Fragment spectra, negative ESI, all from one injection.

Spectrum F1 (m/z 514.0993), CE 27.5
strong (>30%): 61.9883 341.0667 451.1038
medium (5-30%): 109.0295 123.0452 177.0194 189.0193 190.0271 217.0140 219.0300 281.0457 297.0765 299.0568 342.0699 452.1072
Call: Level 4: C24H20NO12-.
Peak formulas, by exact mass: m/z 341.0667 C18H13O7-; m/z 299.0568 C16H11O6-; m/z 297.0765 C17H13O5-; m/z 281.0457 C16H9O5-; m/z 219.0300 C11H7O5-; m/z 177.0194 C9H5O4-; m/z 123.0452 C7H7O2-; m/z 109.0295 C6H5O2-

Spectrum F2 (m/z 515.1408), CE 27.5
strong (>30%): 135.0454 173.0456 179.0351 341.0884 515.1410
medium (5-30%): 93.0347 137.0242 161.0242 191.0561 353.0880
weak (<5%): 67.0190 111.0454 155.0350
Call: The ion is C22H27O14-.
Peak formulas, by exact mass: m/z 515.1410 C22H27O14- (precursor); m/z 353.0880 C16H17O9-; m/z 341.0884 C15H17O9-; m/z 191.0561 C7H11O6-; m/z 179.0351 C9H7O4-; m/z 173.0456 C7H9O5-; m/z 161.0242 C9H5O3-; m/z 155.0350 C7H7O4-; m/z 137.0242 C7H5O3-; m/z 135.0454 C8H7O2-; m/z 111.0454 C6H7O2-; m/z 93.0347 C6H5O-; m/z 67.0190 C4H3O-

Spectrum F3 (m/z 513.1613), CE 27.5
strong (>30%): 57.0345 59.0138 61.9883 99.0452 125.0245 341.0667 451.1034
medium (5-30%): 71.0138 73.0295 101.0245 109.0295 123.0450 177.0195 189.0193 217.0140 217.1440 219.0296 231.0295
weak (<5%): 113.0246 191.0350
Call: The ion is C23H29O13-.
Peak formulas, by exact mass: m/z 231.0295 C12H7O5-; m/z 219.0296 C11H7O5-; m/z 217.1440 C11H21O4-; m/z 191.0350 C10H7O4-; m/z 177.0195 C9H5O4-; m/z 125.0245 C6H5O3-; m/z 123.0450 C7H7O2-; m/z 113.0246 C5H5O3-; m/z 109.0295 C6H5O2-; m/z 101.0245 C4H5O3-; m/z 99.0452 C5H7O2-; m/z 73.0295 C3H5O2-; m/z 71.0138 C3H3O2-; m/z 59.0138 C2H3O2-; m/z 57.0345 C3H5O-

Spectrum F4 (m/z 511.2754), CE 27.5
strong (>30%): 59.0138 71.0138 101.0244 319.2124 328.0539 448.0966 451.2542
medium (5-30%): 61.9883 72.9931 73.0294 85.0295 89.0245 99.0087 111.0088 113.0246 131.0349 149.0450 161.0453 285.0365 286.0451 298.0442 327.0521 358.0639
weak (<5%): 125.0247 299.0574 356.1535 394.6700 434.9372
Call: The ion is C23H43O12-.
Peak formulas, by exact mass: m/z 451.2542 C21H39O10- loss of C2H4O2; m/z 319.2124 C16H31O6-; m/z 161.0453 C6H9O5-; m/z 149.0450 C5H9O5-; m/z 131.0349 C5H7O4-; m/z 125.0247 C6H5O3-; m/z 113.0246 C5H5O3-; m/z 111.0088 C5H3O3-; m/z 101.0244 C4H5O3-; m/z 99.0087 C4H3O3-; m/z 89.0245 C3H5O3-; m/z 85.0295 C4H5O2-; m/z 73.0294 C3H5O2-; m/z 72.9931 C2HO3-; m/z 71.0138 C3H3O2-; m/z 59.0138 C2H3O2-

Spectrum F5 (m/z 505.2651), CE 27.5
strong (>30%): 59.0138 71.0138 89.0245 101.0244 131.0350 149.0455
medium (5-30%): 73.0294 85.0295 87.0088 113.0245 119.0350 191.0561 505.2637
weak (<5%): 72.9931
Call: Ion C24H41O11-, likely [M-H]- of C24H42O11; structure open.
Peak formulas, by exact mass: m/z 505.2637 C24H41O11- (precursor); m/z 191.0561 C7H11O6-; m/z 149.0455 C5H9O5-; m/z 131.0350 C5H7O4-; m/z 119.0350 C4H7O4-; m/z 113.0245 C5H5O3-; m/z 101.0244 C4H5O3-; m/z 89.0245 C3H5O3-; m/z 87.0088 C3H3O3-; m/z 85.0295 C4H5O2-; m/z 73.0294 C3H5O2-; m/z 72.9931 C2HO3-; m/z 71.0138 C3H3O2-; m/z 59.0138 C2H3O2-

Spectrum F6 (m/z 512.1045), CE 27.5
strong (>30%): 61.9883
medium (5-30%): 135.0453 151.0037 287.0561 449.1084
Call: Precursor ion composition C21H22NO14-; no structure assigned.
Peak formulas, by exact mass: m/z 287.0561 C15H11O6-; m/z 135.0453 C8H7O2-

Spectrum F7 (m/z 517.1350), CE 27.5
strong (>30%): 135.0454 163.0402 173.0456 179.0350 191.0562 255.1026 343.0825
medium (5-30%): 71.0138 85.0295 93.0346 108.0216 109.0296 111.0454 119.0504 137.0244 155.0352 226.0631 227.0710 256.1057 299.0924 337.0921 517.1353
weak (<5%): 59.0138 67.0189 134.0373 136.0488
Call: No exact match. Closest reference: 3,4-di-O-caffeoylquinic acid, O=C(C=Cc1ccc(O)c(O)c1)OC1CC(O)(C(=O)O)CC(O)C1OC(=O)C=Cc1ccc(O)c(O)c1 ([M-H]- 515.1195), shifted by +2.0157 (+H2). Likely C25H26O12, observed as [M-H]-. The scaffold is a hypothesis. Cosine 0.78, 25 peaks.
Peak formulas, by exact mass: m/z 517.1353 C25H25O12- (precursor); m/z 191.0562 C7H11O6-; m/z 179.0350 C9H7O4-; m/z 173.0456 C7H9O5-; m/z 163.0402 C9H7O3-; m/z 155.0352 C7H7O4-; m/z 137.0244 C7H5O3-; m/z 135.0454 C8H7O2-; m/z 119.0504 C8H7O-; m/z 111.0454 C6H7O2-; m/z 109.0296 C6H5O2-; m/z 93.0346 C6H5O-; m/z 85.0295 C4H5O2-; m/z 71.0138 C3H3O2-; m/z 67.0189 C4H3O-; m/z 59.0138 C2H3O2-

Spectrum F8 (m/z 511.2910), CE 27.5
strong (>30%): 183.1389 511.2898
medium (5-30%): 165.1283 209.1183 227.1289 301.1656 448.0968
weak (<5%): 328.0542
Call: Ion C27H43O9-, likely [M-H]- of C27H44O9; structure open. Class: Glycerolipids.
Peak formulas, by exact mass: m/z 511.2898 C27H43O9- (precursor); m/z 301.1656 C15H25O6-; m/z 227.1289 C12H19O4-; m/z 209.1183 C12H17O3-; m/z 183.1389 C11H19O2-; m/z 165.1283 C11H17O-

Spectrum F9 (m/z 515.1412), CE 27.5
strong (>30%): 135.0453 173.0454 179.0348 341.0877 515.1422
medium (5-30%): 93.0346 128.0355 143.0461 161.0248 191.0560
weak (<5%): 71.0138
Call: The ion is C22H27O14-.
Peak formulas, by exact mass: m/z 515.1422 C22H27O14- (precursor); m/z 341.0877 C15H17O9-; m/z 191.0560 C7H11O6-; m/z 179.0348 C9H7O4-; m/z 173.0454 C7H9O5-; m/z 161.0248 C9H5O3-; m/z 135.0453 C8H7O2-; m/z 93.0346 C6H5O-; m/z 71.0138 C3H3O2-

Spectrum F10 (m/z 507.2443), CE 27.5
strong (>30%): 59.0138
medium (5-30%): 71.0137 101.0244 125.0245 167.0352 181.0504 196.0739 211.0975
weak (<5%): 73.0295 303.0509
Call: The ion is C23H39O12-.
Peak formulas, by exact mass: m/z 211.0975 C11H15O4-; m/z 181.0504 C9H9O4-; m/z 167.0352 C8H7O4-; m/z 125.0245 C6H5O3-; m/z 101.0244 C4H5O3-; m/z 73.0295 C3H5O2-; m/z 71.0137 C3H3O2-; m/z 59.0138 C2H3O2-

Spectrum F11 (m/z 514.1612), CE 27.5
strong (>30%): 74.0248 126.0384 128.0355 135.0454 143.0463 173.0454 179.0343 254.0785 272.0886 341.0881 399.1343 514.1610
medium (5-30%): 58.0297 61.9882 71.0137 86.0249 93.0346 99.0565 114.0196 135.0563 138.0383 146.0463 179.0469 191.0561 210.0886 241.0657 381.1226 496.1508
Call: The ion is C20H28N5O9S-. Class: Carboxylic acids and derivatives.
Peak formulas, by exact mass: m/z 514.1610 C20H28N5O9S- (precursor); m/z 496.1508 C20H26N5O8S- loss of H2O; m/z 399.1343 C16H23N4O6S-; m/z 381.1226 C15H25O9S-; m/z 341.0881 C15H17O9-; m/z 272.0886 C10H14N3O6-; m/z 254.0785 C10H12N3O5-; m/z 210.0886 C9H12N3O3-; m/z 191.0561 C7H11O6-; m/z 179.0469 C8H7N2O3-; m/z 173.0454 C7H9O5-; m/z 146.0463 C5H8NO4-; m/z 143.0463 C5H7N2O3-; m/z 138.0383 C7H8NS-; m/z 135.0563 C7H7N2O-; m/z 135.0454 C8H7O2-; m/z 128.0355 C5H6NO3-; m/z 126.0384 C6H8NS-; m/z 114.0196 C4H4NO3-; m/z 99.0565 C4H7N2O-; m/z 93.0346 C6H5O-; m/z 86.0249 C3H4NO2-; m/z 74.0248 C2H4NO2-; m/z 71.0137 C3H3O2-; m/z 58.0297 C2H4NO-

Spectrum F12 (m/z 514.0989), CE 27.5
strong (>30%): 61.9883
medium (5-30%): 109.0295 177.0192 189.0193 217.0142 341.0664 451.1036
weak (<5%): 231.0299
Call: Ion formula probably C24H20NO12-.
Peak formulas, by exact mass: m/z 341.0664 C18H13O7-; m/z 231.0299 C12H7O5-; m/z 177.0192 C9H5O4-; m/z 109.0295 C6H5O2-

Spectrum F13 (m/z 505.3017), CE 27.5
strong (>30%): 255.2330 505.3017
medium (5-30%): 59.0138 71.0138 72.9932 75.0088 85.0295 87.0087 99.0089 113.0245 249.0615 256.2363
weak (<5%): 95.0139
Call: Ion C25H45O10-, likely [M-H]- of C25H46O10; structure open.
Peak formulas, by exact mass: m/z 505.3017 C25H45O10- (precursor); m/z 255.2330 C16H31O2-; m/z 249.0615 C9H13O8-; m/z 113.0245 C5H5O3-; m/z 99.0089 C4H3O3-; m/z 95.0139 C5H3O2-; m/z 87.0087 C3H3O3-; m/z 85.0295 C4H5O2-; m/z 75.0088 C2H3O3-; m/z 72.9932 C2HO3-; m/z 71.0138 C3H3O2-; m/z 59.0138 C2H3O2-
Chance of each structure for C25H46O10 [M-H]-: CCCCCCCCCCCCCCCC(=O)OCC(O)COC1OC(C(=O)O)C(O)C(O)C1O (in silico), p=9%; CCCCCCCCCCCCCCCC(=O)OCC(CO)OC1OC(C(=O)O)C(O)C(O)C1O (in silico), p=5%; none of these, p=86%

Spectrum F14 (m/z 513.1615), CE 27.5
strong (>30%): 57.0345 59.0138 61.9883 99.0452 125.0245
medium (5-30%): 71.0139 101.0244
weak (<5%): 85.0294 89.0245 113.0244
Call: The ion is C23H29O13-.
Peak formulas, by exact mass: m/z 125.0245 C6H5O3-; m/z 113.0244 C5H5O3-; m/z 101.0244 C4H5O3-; m/z 99.0452 C5H7O2-; m/z 89.0245 C3H5O3-; m/z 85.0294 C4H5O2-; m/z 71.0139 C3H3O2-; m/z 59.0138 C2H3O2-; m/z 57.0345 C3H5O-

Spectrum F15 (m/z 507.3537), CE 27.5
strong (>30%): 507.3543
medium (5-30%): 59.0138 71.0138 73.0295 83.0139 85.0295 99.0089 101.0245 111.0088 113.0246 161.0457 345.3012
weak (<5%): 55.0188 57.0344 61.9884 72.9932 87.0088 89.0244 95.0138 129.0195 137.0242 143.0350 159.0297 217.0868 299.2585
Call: The ion is C26H51O9-.
Peak formulas, by exact mass: m/z 507.3543 C26H51O9- (precursor); m/z 345.3012 C20H41O4-; m/z 217.0868 C13H13O3-; m/z 161.0457 C6H9O5-; m/z 159.0297 C6H7O5-; m/z 143.0350 C6H7O4-; m/z 137.0242 C7H5O3-; m/z 129.0195 C5H5O4-; m/z 113.0246 C5H5O3-; m/z 111.0088 C5H3O3-; m/z 101.0245 C4H5O3-; m/z 99.0089 C4H3O3-; m/z 95.0138 C5H3O2-; m/z 89.0244 C3H5O3-; m/z 87.0088 C3H3O3-; m/z 85.0295 C4H5O2-; m/z 83.0139 C4H3O2-; m/z 73.0295 C3H5O2-; m/z 72.9932 C2HO3-; m/z 71.0138 C3H3O2-; m/z 59.0138 C2H3O2-; m/z 57.0344 C3H5O-; m/z 55.0188 C3H3O-

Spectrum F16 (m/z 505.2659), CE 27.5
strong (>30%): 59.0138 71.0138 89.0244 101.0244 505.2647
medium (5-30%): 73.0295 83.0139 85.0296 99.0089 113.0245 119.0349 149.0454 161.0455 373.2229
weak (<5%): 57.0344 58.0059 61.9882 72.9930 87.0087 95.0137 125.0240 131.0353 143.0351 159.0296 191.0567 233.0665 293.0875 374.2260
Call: The ion is C24H41O11-.
Peak formulas, by exact mass: m/z 505.2647 C24H41O11- (precursor); m/z 373.2229 C19H33O7-; m/z 293.0875 C11H17O9-; m/z 233.0665 C9H13O7-; m/z 191.0567 C7H11O6-; m/z 161.0455 C6H9O5-; m/z 159.0296 C6H7O5-; m/z 149.0454 C5H9O5-; m/z 143.0351 C6H7O4-; m/z 131.0353 C5H7O4-; m/z 125.0240 C6H5O3-; m/z 119.0349 C4H7O4-; m/z 113.0245 C5H5O3-; m/z 101.0244 C4H5O3-; m/z 99.0089 C4H3O3-; m/z 95.0137 C5H3O2-; m/z 89.0244 C3H5O3-; m/z 87.0087 C3H3O3-; m/z 85.0296 C4H5O2-; m/z 83.0139 C4H3O2-; m/z 73.0295 C3H5O2-; m/z 72.9930 C2HO3-; m/z 71.0138 C3H3O2-; m/z 59.0138 C2H3O2-; m/z 57.0344 C3H5O-

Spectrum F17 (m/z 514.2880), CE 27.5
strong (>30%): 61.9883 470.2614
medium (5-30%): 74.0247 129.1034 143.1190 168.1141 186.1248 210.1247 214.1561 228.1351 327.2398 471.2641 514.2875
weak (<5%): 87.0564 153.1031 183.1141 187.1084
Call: The ion is C23H40N5O8-.
Peak formulas, by exact mass: m/z 514.2875 C23H40N5O8- (precursor); m/z 470.2614 C21H36N5O7- loss of C2H4O; m/z 327.2398 C16H31N4O3-; m/z 228.1351 C10H18N3O3-; m/z 214.1561 C10H20N3O2-; m/z 210.1247 C10H16N3O2-; m/z 187.1084 C8H15N2O3-; m/z 186.1248 C8H16N3O2-; m/z 183.1141 C9H15N2O2-; m/z 168.1141 C8H14N3O-; m/z 153.1031 C8H13N2O-; m/z 143.1190 C7H15N2O-; m/z 129.1034 C6H13N2O-; m/z 87.0564 C3H7N2O-; m/z 74.0247 C2H4NO2-

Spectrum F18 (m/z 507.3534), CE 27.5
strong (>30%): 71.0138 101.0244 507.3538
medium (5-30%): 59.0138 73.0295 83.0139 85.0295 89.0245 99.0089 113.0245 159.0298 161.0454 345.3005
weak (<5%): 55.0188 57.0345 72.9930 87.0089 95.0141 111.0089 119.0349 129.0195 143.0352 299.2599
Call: The ion is C26H51O9-.
Peak formulas, by exact mass: m/z 507.3538 C26H51O9- (precursor); m/z 345.3005 C20H41O4-; m/z 299.2599 C18H35O3-; m/z 161.0454 C6H9O5-; m/z 159.0298 C6H7O5-; m/z 143.0352 C6H7O4-; m/z 129.0195 C5H5O4-; m/z 119.0349 C4H7O4-; m/z 113.0245 C5H5O3-; m/z 111.0089 C5H3O3-; m/z 101.0244 C4H5O3-; m/z 99.0089 C4H3O3-; m/z 95.0141 C5H3O2-; m/z 89.0245 C3H5O3-; m/z 87.0089 C3H3O3-; m/z 85.0295 C4H5O2-; m/z 83.0139 C4H3O2-; m/z 73.0295 C3H5O2-; m/z 72.9930 C2HO3-; m/z 71.0138 C3H3O2-; m/z 59.0138 C2H3O2-; m/z 57.0345 C3H5O-; m/z 55.0188 C3H3O-

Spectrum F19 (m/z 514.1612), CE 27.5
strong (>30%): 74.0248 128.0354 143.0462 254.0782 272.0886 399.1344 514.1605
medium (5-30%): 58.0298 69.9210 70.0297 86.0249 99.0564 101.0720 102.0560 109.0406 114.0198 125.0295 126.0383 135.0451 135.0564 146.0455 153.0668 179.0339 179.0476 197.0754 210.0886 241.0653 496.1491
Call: Ion C20H28N5O9S-, likely [M-H]- of C20H29N5O9S; structure open. Class: Carboxylic acids and derivatives.
Peak formulas, by exact mass: m/z 514.1605 C20H28N5O9S- (precursor); m/z 399.1344 C16H23N4O6S-; m/z 272.0886 C10H14N3O6-; m/z 254.0782 C10H12N3O5-; m/z 210.0886 C9H12N3O3-; m/z 197.0754 C9H13N2OS-; m/z 153.0668 C7H9N2O2-; m/z 146.0455 C5H8NO4-; m/z 143.0462 C5H7N2O3-; m/z 135.0564 C7H7N2O-; m/z 135.0451 C8H7O2-; m/z 128.0354 C5H6NO3-; m/z 126.0383 C6H8NS-; m/z 114.0198 C4H4NO3-; m/z 109.0406 C5H5N2O-; m/z 102.0560 C4H8NO2-; m/z 101.0720 C4H9N2O-; m/z 99.0564 C4H7N2O-; m/z 86.0249 C3H4NO2-; m/z 74.0248 C2H4NO2-; m/z 70.0297 C3H4NO-; m/z 58.0298 C2H4NO-

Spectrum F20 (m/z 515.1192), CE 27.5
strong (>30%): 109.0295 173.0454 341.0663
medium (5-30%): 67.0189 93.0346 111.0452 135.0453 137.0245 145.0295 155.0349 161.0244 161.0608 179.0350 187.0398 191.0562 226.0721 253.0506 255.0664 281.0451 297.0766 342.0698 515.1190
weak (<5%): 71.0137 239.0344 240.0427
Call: The ion is C25H23O12-.
Peak formulas, by exact mass: m/z 515.1190 C25H23O12- (precursor); m/z 341.0663 C18H13O7-; m/z 297.0766 C17H13O5-; m/z 281.0451 C16H9O5-; m/z 255.0664 C15H11O4-; m/z 253.0506 C15H9O4-; m/z 191.0562 C7H11O6-; m/z 187.0398 C11H7O3-; m/z 179.0350 C9H7O4-; m/z 173.0454 C7H9O5-; m/z 161.0608 C10H9O2-; m/z 161.0244 C9H5O3-; m/z 155.0349 C7H7O4-; m/z 145.0295 C9H5O2-; m/z 137.0245 C7H5O3-; m/z 135.0453 C8H7O2-; m/z 111.0452 C6H7O2-; m/z 109.0295 C6H5O2-; m/z 93.0346 C6H5O-; m/z 71.0137 C3H3O2-; m/z 67.0189 C4H3O-

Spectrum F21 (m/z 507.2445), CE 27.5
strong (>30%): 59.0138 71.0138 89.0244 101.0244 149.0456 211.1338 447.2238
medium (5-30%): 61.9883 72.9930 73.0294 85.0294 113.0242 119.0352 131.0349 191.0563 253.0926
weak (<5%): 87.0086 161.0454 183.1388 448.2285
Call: The ion is C23H39O12-.
Peak formulas, by exact mass: m/z 447.2238 C21H35O10- loss of C2H4O2; m/z 253.0926 C9H17O8-; m/z 211.1338 C12H19O3-; m/z 191.0563 C7H11O6-; m/z 183.1388 C11H19O2-; m/z 161.0454 C6H9O5-; m/z 149.0456 C5H9O5-; m/z 131.0349 C5H7O4-; m/z 119.0352 C4H7O4-; m/z 113.0242 C5H5O3-; m/z 101.0244 C4H5O3-; m/z 89.0244 C3H5O3-; m/z 87.0086 C3H3O3-; m/z 85.0294 C4H5O2-; m/z 73.0294 C3H5O2-; m/z 72.9930 C2HO3-; m/z 71.0138 C3H3O2-; m/z 59.0138 C2H3O2-

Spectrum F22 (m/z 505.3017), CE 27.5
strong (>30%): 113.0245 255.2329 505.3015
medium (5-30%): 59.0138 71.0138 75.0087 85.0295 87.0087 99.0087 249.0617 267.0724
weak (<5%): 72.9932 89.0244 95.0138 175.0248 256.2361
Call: Ion C25H45O10-, likely [M-H]- of C25H46O10; structure open.
Peak formulas, by exact mass: m/z 505.3015 C25H45O10- (precursor); m/z 267.0724 C9H15O9-; m/z 255.2329 C16H31O2-; m/z 249.0617 C9H13O8-; m/z 175.0248 C6H7O6-; m/z 113.0245 C5H5O3-; m/z 99.0087 C4H3O3-; m/z 95.0138 C5H3O2-; m/z 89.0244 C3H5O3-; m/z 87.0087 C3H3O3-; m/z 85.0295 C4H5O2-; m/z 75.0087 C2H3O3-; m/z 72.9932 C2HO3-; m/z 71.0138 C3H3O2-; m/z 59.0138 C2H3O2-
Chance of each structure for C25H46O10 [M-H]-: CCCCCCCCCCCCCCCC(=O)OCC(O)COC1OC(C(=O)O)C(O)C(O)C1O (in silico), p=9%; CCCCCCCCCCCCCCCC(=O)OCC(CO)OC1OC(C(=O)O)C(O)C(O)C1O (in silico), p=5%; none of these, p=86%

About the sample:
Organism listed for the study: Tamarindus indica
Instrument: Q Exactive
Title: Reference metabolome of Tamarindus indica, several tissues, redundant spectra removed
